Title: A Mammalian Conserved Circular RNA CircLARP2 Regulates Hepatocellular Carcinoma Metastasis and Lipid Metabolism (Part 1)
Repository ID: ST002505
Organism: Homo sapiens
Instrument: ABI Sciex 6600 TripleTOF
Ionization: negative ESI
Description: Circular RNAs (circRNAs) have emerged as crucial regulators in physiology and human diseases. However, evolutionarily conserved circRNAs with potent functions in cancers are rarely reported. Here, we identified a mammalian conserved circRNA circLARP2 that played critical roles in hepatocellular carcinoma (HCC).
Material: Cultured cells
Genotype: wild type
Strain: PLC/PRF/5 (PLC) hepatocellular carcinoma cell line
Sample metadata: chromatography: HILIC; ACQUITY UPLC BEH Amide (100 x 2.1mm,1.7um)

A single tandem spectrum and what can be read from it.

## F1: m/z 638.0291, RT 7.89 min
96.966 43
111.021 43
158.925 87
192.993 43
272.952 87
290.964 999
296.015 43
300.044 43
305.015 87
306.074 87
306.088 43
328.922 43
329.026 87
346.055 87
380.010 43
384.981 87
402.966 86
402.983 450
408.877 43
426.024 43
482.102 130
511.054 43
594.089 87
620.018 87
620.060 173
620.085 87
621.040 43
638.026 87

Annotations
F1 (638.0291): C15H23N5O17P3-; most likely C15H24N5O17P3 as [M-H]-. No structure assigned. Likely class: Purine nucleotides. Confidence 0.94.
Candidates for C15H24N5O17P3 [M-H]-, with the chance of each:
  ADP-ribose 1''-phosphate, Nc1ncnc2c1ncn2C1OC(COP(=O)(O)OP(=O)(O)OCC2OC(OP(=O)(O)O)C(O)C2O)C(O)C1O, p=21%
  Nc1ncnc2c1ncn2C1OC(COP(=O)(O)OP(=O)(O)OP(=O)(O)OCC2OC(O)C(O)C2O)C(O)C1O, p=11%
  ADP-ribose 2'-phosphate, Nc1ncnc2c1ncn2C1OC(COP(=O)(O)OP(=O)(O)OC2OC(CO)C(O)C2O)C(O)C1OP(=O)(O)O, p=8%
  Nc1ncnc2c1ncn2C1OC(COP(=O)(O)OP(=O)(O)OCC2OC(O)C(OP(=O)(O)O)C2O)C(O)C1O, p=7%
  Nc1ncnc2c1ncn2C1OC(COP(=O)(O)OP(=O)(O)OCC2OC(O)C(O)C2O)C(O)C1OP(=O)(O)O, p=3%
  other, p=50%
Assigned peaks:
  408.877 C6H4O15P3-
  620.018 C15H21N5O16P3- (loss of H2O)
  638.026 C15H23N5O17P3- precursor
